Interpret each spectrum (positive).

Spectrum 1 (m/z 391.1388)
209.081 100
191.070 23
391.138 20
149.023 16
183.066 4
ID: C20H23O8+; most likely C20H22O8 as [M+H]+. No structure assigned. Confidence 0.97.
Assigned peaks: 149.023 C8H5O3+ | 183.066 C9H11O4+ | 191.070 C11H11O3+ | 209.081 C11H13O4+ loss of C9H10O4 | 391.138 C20H23O8+ precursor
Candidates for C20H22O8 [M+H]+, with the chance of each: COc1cc(O)c(C(C)=O)c(O)c1CC1=C(O)C(C)(C)C(=O)C(C(C)=O)=C1O: 0.07 | COc1c(Cc2c(O)c(C)c(OC)c(C(C)=O)c2O)c(O)cc(O)c1C(C)=O: 0.05 | something else: 0.88

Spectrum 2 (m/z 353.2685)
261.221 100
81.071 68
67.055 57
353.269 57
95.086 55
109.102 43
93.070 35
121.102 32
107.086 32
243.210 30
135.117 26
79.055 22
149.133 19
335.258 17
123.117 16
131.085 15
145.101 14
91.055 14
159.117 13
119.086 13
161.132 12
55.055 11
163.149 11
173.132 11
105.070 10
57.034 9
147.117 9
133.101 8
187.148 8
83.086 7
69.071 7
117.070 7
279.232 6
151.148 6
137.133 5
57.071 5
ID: Composition C21H37O4+; not identified further. Class: Fatty Acyls. Confidence 1.00.
Assigned peaks: 55.055 C4H7+ | 57.034 C3H5O+ | 57.071 C4H9+ | 67.055 C5H7+ | 69.071 C5H9+ | 79.055 C6H7+ | 81.071 C6H9+ | 83.086 C6H11+ | 91.055 C7H7+ | 93.070 C7H9+ | 95.086 C7H11+ | 105.070 C8H9+ | 107.086 C8H11+ | 109.102 C8H13+ | 117.070 C9H9+ | 119.086 C9H11+ | 121.102 C9H13+ | 123.117 C9H15+ | 131.085 C10H11+ | 133.101 C10H13+ | 135.117 C10H15+ | 137.133 C10H17+ | 145.101 C11H13+ | 147.117 C11H15+ | 149.133 C11H17+ | 151.148 C11H19+ | 159.117 C12H15+ loss of C9H22O4 | 161.132 C12H17+ loss of C9H20O4 | 163.149 C12H19+ loss of C9H18O4 | 173.132 C13H17+ loss of C8H20O4 | 187.148 C14H19+ loss of C7H18O4 | 261.221 C18H29O+ loss of C3H8O3 | 279.232 C18H31O2+ loss of C3H6O2 | 335.258 C21H35O3+ loss of H2O | 353.269 C21H37O4+ precursor

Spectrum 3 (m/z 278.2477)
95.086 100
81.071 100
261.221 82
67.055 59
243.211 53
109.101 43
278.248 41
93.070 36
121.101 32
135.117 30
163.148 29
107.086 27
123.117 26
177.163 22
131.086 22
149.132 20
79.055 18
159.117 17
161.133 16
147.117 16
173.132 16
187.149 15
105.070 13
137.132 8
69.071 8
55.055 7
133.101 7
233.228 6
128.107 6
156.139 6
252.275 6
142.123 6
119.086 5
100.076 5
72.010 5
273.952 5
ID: Composition C18H32NO+; not identified further. Confidence 0.98.
Assigned peaks: 55.055 C4H7+ | 67.055 C5H7+ | 69.071 C5H9+ | 79.055 C6H7+ loss of C12H25NO | 81.071 C6H9+ loss of C12H23NO | 93.070 C7H9+ loss of C11H23NO | 95.086 C7H11+ loss of C11H21NO | 100.076 C5H10NO+ loss of C13H22 | 105.070 C8H9+ loss of C10H23NO | 107.086 C8H11+ loss of C10H21NO | 109.101 C8H13+ loss of C10H19NO | 119.086 C9H11+ loss of C9H21NO | 121.101 C9H13+ loss of C9H19NO | 123.117 C9H15+ loss of C9H17NO | 128.107 C7H14NO+ loss of C11H18 | 131.086 C10H11+ loss of C8H21NO | 133.101 C10H13+ loss of C8H19NO | 135.117 C10H15+ loss of C8H17NO | 137.132 C10H17+ loss of C8H15NO | 142.123 C8H16NO+ loss of C10H16 | 147.117 C11H15+ loss of C7H17NO | 149.132 C11H17+ loss of C7H15NO | 156.139 C9H18NO+ loss of C9H14 | 161.133 C12H17+ loss of C6H15NO | 163.148 C12H19+ loss of C6H13NO | 177.163 C13H21+ loss of C5H11NO | 233.228 C17H29+ loss of CH3NO | 243.211 C18H27+ loss of H2O + NH3 | 261.221 C18H29O+ loss of NH3 | 278.248 C18H32NO+ precursor

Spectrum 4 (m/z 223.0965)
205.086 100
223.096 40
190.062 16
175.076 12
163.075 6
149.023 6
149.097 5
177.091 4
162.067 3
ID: C12H15O4+; most likely C12H14O4 as [M+H]+. No structure assigned. Confidence 0.92.
Assigned peaks: 149.023 C8H5O3+ loss of C4H10O | 149.097 C10H13O+ loss of C2H2O3 | 163.075 C10H11O2+ loss of C2H4O2 | 175.076 C11H11O2+ loss of CH4O2 | 177.091 C11H13O2+ loss of CH2O2 | 190.062 C11H10O3+• | 205.086 C12H13O3+ loss of H2O | 223.096 C12H15O4+ precursor

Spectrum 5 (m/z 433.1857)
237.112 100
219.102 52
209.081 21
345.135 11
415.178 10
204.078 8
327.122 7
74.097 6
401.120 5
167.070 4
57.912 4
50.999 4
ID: C23H29O8+; most likely C23H28O8 as [M+H]+. No structure assigned. Confidence 0.96.
Assigned peaks: 167.070 C9H11O3+ | 209.081 C11H13O4+ | 219.102 C13H15O3+ | 237.112 C13H17O4+ loss of C10H12O4 | 345.135 C19H21O6+ loss of C4H8O2
Candidates for C23H28O8 [M+H]+, with the chance of each: Aspidin AB, CCCC(=O)c1c(O)c(CC2=C(O)C(C)(C)C(=O)C(C(C)=O)=C2O)c(O)c(C)c1OC: 0.04 | COc1c(C)c(O)c(C(C)=O)c(O)c1Cc1c(O)c(C(=O)C(C)C)c(O)c(C)c1OC: 0.04 | CCCC(=O)c1c(O)c(C)c(OC)c(Cc2c(O)c(C(C)=O)c(O)c(C)c2OC)c1O (in silico): 0.03 | something else: 0.89

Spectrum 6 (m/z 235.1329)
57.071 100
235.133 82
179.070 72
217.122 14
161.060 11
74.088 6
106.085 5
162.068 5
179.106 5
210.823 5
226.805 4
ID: C14H19O3+; most likely C14H18O3 as [M+H]+. No structure assigned. Confidence 0.93.
Assigned peaks: 57.071 C4H9+ loss of C10H10O3 | 161.060 C10H9O2+ loss of C4H10O | 179.070 C10H11O3+ loss of C4H8 | 179.106 C11H15O2+ loss of C3H4O | 217.122 C14H17O2+ loss of H2O | 235.133 C14H19O3+ precursor
Candidates for C14H18O3 [M+H]+, with the chance of each: 7-tert-butyl-5,8-dihydroxy-3,4-dihydro-2H-naphthalen-1-one, CC(C)(C)c1cc(O)c2c(c1O)C(=O)CCC2: 0.09 | 1-(3-acetyl-5-tert-butyl-2-hydroxyphenyl)ethanone, CC(=O)c1cc(C(C)(C)C)cc(C(C)=O)c1O: 0.04 | CC(C)(C)c1cc(C(=O)O)c(O)c2c1CCC2: 0.04 | something else: 0.83

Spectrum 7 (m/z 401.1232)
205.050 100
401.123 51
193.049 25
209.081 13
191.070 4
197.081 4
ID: Tentative composition C21H21O8+. Confidence 0.83.
Assigned peaks: 191.070 C11H11O3+ | 193.049 C10H9O4+ | 205.050 C11H9O4+ loss of C10H12O4 | 209.081 C11H13O4+ loss of C10H8O4 | 401.123 C21H21O8+ precursor

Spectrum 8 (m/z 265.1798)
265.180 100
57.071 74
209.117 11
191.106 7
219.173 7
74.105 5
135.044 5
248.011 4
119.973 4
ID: C16H25O3+; most likely C16H24O3 as [M+H]+. No structure assigned. Confidence 0.99.
Assigned peaks: 57.071 C4H9+ | 135.044 C8H7O2+ loss of C8H18O | 209.117 C12H17O3+ loss of C4H8 | 265.180 C16H25O3+ precursor
Candidates for C16H24O3 [M+H]+, with the chance of each: 2-(3,5-ditert-butyl-4-hydroxyphenyl)acetic acid, CC(C)(C)c1cc(CC(=O)O)cc(C(C)(C)C)c1O: 0.16 | 1-(3,5-ditert-butyl-4-hydroxyphenyl)-2-hydroxyethanone, CC(C)(C)c1cc(C(=O)CO)cc(C(C)(C)C)c1O (in silico): 0.03 | something else: 0.81

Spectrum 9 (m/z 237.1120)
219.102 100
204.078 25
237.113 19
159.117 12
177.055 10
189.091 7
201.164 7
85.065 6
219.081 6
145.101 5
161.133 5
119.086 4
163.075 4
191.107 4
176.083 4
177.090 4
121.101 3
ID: Composition C13H17O4+; not identified further. Confidence 1.00. Possibly an in-source product of scan 5.
Assigned peaks: 85.065 C5H9O+ loss of C8H8O3 | 119.086 C9H11+ loss of C4H6O4 | 145.101 C11H13+ loss of C2H4O4 | 159.117 C12H15+ loss of CH2O4 | 163.075 C10H11O2+ loss of C3H6O2 | 177.055 C10H9O3+ loss of C3H8O | 189.091 C12H13O2+ loss of CH4O2 | 191.107 C12H15O2+ loss of CH2O2 | 204.078 C12H12O3+• | 219.102 C13H15O3+ loss of H2O | 237.113 C13H17O4+ precursor

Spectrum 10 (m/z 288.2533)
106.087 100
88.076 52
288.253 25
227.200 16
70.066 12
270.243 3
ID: [M+H]+ of Lauryl diethanolamide (C16H33NO3); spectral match. CCCCCCCCCCCC(=O)N(CCO)CCO Chain isomers are possible. Class: Lipids and lipid-like molecules / Fatty Acyls. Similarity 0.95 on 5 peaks.
Assigned peaks: 70.066 C4H8N+ | 88.076 C4H10NO+ | 106.087 C4H12NO2+ loss of C12H22O | 227.200 C14H27O2+ loss of C2H7NO | 270.243 C16H32NO2+ loss of H2O | 288.253 C16H34NO3+ precursor

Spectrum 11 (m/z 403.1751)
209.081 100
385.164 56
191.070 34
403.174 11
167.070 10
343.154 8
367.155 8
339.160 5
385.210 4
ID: C22H27O7+; most likely C22H26O7 as [M+H]+. No structure assigned. Confidence 0.77.
Assigned peaks: 167.070 C9H11O3+ | 191.070 C11H11O3+ | 209.081 C11H13O4+ loss of C11H14O3 | 339.160 C21H23O4+ loss of CH2O2 + H2O | 343.154 C20H23O5+ loss of C2H4O2 | 367.155 C22H23O5+ loss of 2 H2O | 385.164 C22H25O6+ loss of H2O | 403.174 C22H27O7+ precursor

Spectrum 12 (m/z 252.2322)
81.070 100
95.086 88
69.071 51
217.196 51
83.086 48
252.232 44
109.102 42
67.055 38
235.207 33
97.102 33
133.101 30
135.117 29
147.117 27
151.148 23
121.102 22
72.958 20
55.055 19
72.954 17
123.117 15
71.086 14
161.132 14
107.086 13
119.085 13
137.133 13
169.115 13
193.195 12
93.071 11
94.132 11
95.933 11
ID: Composition C16H30NO+; not identified further. Class: Fatty Acyls. Confidence 1.00.
Assigned peaks: 55.055 C4H7+ loss of C12H23NO | 67.055 C5H7+ loss of C11H23NO | 69.071 C5H9+ loss of C11H21NO | 71.086 C5H11+ loss of C11H19NO | 81.070 C6H9+ loss of C10H21NO | 83.086 C6H11+ loss of C10H19NO | 93.071 C7H9+ loss of C9H21NO | 95.086 C7H11+ loss of C9H19NO | 97.102 C7H13+ loss of C9H17NO | 107.086 C8H11+ loss of C8H19NO | 109.102 C8H13+ loss of C8H17NO | 119.085 C9H11+ loss of C7H19NO | 121.102 C9H13+ loss of C7H17NO | 123.117 C9H15+ loss of C7H15NO | 133.101 C10H13+ loss of C6H17NO | 135.117 C10H15+ loss of C6H15NO | 137.133 C10H17+ loss of C6H13NO | 151.148 C11H19+ loss of C5H11NO | 193.195 C14H25+ loss of C2H5NO | 217.196 C16H25+ loss of H2O + NH3 | 235.207 C16H27O+ loss of NH3 | 252.232 C16H30NO+ precursor
